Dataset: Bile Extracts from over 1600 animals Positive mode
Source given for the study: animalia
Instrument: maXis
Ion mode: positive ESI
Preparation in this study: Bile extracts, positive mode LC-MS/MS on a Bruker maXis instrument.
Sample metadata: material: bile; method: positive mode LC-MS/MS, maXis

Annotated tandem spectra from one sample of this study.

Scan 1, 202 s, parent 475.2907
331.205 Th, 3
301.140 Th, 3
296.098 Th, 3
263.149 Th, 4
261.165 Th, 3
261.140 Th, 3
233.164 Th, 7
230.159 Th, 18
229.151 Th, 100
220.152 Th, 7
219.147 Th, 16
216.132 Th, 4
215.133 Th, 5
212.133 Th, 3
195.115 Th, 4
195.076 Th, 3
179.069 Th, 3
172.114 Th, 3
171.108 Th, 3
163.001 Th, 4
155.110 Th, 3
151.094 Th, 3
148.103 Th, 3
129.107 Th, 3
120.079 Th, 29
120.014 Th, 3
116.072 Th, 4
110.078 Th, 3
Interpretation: Likely formula C25H38N4O5 ([M+H]+, ion C25H39N4O5+).
Fragment ions: 233.164: C14H21N2O+; 229.151: C11H21N2O3+; 219.147: C13H19N2O+; 216.132: C9H18N3O3+; 120.079: C8H10N+
Possible structures for C25H38N4O5 [M+H]+ (probability): CCC(C)C(NC(=O)C1CCCN1C(=O)C(Cc1ccccc1)NC(=O)C(N)C(C)C)C(=O)O (in silico), p=0.12; CC(C)CC(NC(=O)C1CCCN1C(=O)C(Cc1ccccc1)NC(=O)C(N)C(C)C)C(=O)O (in silico), p=0.05; something else, p=0.83

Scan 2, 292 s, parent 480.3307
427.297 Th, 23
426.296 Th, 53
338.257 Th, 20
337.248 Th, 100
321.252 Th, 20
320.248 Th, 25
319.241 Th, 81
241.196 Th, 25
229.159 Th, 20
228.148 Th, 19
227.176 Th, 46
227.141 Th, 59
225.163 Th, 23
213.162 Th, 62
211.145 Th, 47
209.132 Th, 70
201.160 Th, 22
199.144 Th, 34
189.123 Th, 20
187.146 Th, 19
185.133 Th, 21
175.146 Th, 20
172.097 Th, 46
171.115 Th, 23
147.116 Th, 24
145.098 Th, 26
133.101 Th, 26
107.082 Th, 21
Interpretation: [M+H]+ of C27H45NO6. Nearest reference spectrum Ala-CA, CC(NC(=O)CCC(C)C1CCC2C3C(O)CC4CC(O)CCC4(C)C3CC(O)C12C)C(=O)O; the fit is partial, so an isomer is as likely.
Fragment ions: 426.296: C27H40NO3+ (loss of 3 H2O); 337.248: C24H33O+; 319.241: C24H31+; 241.196: C18H25+; 229.159: C16H21O+; 227.176: C17H23+; 227.141: C16H19O+; 225.163: C17H21+; 213.162: C16H21+; 209.132: C16H17+; 187.146: C14H19+; 185.133: C14H17+; 172.097: C8H14NO3+; 171.115: C13H15+; 147.116: C11H15+; 133.101: C10H13+

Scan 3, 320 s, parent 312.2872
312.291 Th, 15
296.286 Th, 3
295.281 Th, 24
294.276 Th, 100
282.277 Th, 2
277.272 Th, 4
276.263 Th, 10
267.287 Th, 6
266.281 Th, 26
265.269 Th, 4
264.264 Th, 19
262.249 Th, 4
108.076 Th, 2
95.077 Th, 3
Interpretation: The ion is C19H38NO2+.
Fragment ions: 312.291: precursor; 294.276: C19H36NO+ (loss of H2O); 266.281: C18H36N+ (loss of CH2O2)

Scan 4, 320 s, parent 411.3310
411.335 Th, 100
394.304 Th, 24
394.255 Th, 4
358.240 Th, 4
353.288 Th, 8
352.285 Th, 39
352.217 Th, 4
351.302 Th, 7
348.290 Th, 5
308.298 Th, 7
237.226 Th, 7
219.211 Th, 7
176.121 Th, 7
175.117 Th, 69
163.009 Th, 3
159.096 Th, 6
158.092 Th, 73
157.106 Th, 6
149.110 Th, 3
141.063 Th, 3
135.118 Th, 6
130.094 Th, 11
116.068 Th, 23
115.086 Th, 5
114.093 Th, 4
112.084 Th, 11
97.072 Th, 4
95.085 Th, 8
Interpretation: Likely formula C22H42N4O3 ([M+H]+, ion C22H43N4O3+).
Fragment ions: 411.335: precursor; 394.304: C22H40N3O3+ (loss of NH3); 352.285: C21H38NO3+ (loss of CH5N3); 351.302: C21H39N2O2+ (loss of CH4N2O); 219.211: C16H27+; 175.117: C6H15N4O2+; 158.092: C6H12N3O2+; 135.118: C10H15+; 115.086: C5H11N2O+; 95.085: C7H11+

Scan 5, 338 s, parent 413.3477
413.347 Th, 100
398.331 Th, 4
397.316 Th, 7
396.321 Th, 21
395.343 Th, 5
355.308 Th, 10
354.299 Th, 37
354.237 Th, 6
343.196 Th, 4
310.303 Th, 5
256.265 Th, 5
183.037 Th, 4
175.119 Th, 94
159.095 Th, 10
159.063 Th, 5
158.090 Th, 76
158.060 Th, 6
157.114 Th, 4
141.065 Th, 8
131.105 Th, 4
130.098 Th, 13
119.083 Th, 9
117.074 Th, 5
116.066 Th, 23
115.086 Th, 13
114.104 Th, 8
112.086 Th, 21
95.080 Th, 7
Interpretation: Level 3: C22H44N4O3 | [M+H]+ | C16:0 N-Acyl Arginine or isomer | CCCCCCCCCCCCCCCC(=O)NC(CCCN=C(N)N)C(=O)O Chain, branch and double-bond positions are not determined.
Fragment ions: 413.347: precursor; 396.321: C22H42N3O3+ (loss of NH3); 355.308: C19H39N4O2+ (loss of C3H6O); 354.299: C21H40NO3+ (loss of CH5N3); 175.119: C6H15N4O2+; 158.090: C6H12N3O2+; 141.065: C6H9N2O2+; 131.105: C7H15O2+; 130.098: C5H12N3O+; 115.086: C5H11N2O+; 112.086: C5H10N3+

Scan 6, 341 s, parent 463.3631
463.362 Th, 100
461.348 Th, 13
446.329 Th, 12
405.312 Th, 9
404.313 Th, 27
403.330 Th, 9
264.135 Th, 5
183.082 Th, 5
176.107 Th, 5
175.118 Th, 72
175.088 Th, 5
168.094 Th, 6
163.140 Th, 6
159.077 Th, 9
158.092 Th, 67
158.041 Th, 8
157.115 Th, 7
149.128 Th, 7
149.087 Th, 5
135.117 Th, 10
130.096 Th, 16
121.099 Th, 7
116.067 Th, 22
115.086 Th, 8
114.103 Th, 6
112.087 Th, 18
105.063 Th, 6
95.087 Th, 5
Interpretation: Likely formula C26H46N4O3 ([M+H]+, ion C26H47N4O3+).
Fragment ions: 463.362: precursor; 405.312: C24H41N2O3+ (loss of C2H6N2); 404.313: C25H42NO3+ (loss of CH5N3); 403.330: C25H43N2O2+ (loss of CH4N2O); 264.135: C13H18N3O3+; 176.107: C11H14NO+; 175.118: C6H15N4O2+; 159.077: C6H11N2O3+; 158.092: C6H12N3O2+; 149.128: C6H17N2O2+; 135.117: C10H15+; 130.096: C5H12N3O+; 121.099: C9H13+; 115.086: C5H11N2O+; 114.103: C5H12N3+

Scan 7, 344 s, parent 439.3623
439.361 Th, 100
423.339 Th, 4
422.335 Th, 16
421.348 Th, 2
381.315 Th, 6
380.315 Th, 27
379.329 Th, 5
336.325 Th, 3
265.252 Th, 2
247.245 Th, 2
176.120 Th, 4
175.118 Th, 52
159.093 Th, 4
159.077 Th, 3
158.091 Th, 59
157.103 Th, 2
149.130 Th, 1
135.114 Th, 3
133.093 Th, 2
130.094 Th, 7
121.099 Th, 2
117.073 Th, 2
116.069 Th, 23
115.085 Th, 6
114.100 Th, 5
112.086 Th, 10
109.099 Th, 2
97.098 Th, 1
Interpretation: Likely formula C24H46N4O3 ([M+H]+, ion C24H47N4O3+). Class: Carboxylic acids and derivatives.
Fragment ions: 439.361: precursor; 422.335: C24H44N3O3+ (loss of NH3); 380.315: C23H42NO3+ (loss of CH5N3); 379.329: C23H43N2O2+ (loss of CH4N2O); 336.325: C22H42NO+; 175.118: C6H15N4O2+; 159.077: C6H11N2O3+; 158.091: C6H12N3O2+; 115.085: C5H11N2O+; 112.086: C5H10N3+

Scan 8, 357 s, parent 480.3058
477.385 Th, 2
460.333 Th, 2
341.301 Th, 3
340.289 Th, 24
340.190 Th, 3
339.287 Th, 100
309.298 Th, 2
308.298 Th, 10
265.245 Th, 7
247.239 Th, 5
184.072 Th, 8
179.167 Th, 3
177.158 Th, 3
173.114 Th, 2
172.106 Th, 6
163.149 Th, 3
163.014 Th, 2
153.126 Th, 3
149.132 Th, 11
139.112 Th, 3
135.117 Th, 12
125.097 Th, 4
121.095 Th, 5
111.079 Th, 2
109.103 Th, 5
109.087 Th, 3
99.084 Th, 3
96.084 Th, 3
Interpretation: The ion is C23H47NO7P+.
Fragment ions: 339.287: C21H39O3+; 247.239: C18H31+; 184.072: C5H15NO4P+; 149.132: C11H17+; 135.117: C10H15+

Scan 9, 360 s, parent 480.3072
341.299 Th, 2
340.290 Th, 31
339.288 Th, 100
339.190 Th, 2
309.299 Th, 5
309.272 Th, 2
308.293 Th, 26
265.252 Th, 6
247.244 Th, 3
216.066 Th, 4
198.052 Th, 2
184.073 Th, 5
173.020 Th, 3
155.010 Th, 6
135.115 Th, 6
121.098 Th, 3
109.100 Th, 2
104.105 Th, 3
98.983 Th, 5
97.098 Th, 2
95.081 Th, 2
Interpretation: The ion is C23H47NO7P+. Class: Glycerophospholipids.
Fragment ions: 339.288: C21H39O3+; 308.293: C20H38NO+; 265.252: C18H33O+; 184.073: C5H15NO4P+; 135.115: C10H15+; 98.983: H4O4P+

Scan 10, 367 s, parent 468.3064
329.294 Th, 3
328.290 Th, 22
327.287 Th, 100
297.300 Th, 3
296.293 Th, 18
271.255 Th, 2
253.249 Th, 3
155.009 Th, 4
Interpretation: Level 3: LPE 17:0 | C22H46NO7P | [M+H]+.
Fragment ions: 327.287: C20H39O3+; 296.293: C19H38NO+

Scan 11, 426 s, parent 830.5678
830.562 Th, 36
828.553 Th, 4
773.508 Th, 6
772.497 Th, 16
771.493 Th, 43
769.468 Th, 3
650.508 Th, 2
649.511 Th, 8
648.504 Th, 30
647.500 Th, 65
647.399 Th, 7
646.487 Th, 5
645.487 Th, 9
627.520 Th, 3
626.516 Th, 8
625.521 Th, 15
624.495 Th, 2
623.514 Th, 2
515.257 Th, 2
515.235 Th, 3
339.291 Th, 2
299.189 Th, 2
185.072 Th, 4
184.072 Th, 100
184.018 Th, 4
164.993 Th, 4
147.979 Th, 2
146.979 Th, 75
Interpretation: The ion is C46H82NNaO8P+.
Fragment ions: 830.562: precursor; 773.508: C43H75NaO8P+ (loss of C3H7N); 771.493: C43H73NaO8P+ (loss of C3H9N)

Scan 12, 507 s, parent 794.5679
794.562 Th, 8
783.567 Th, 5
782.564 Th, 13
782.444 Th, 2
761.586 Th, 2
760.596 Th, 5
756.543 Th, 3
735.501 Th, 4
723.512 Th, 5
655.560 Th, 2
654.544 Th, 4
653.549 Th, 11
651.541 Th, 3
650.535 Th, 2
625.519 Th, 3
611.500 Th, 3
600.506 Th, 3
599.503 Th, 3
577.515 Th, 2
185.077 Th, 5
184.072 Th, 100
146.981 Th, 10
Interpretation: The ion is C45H81NO8P+.
Fragment ions: 794.562: precursor; 723.512: C45H72O5P+ (loss of H9NO3); 653.549: C43H73O4+; 184.072: C5H15NO4P+
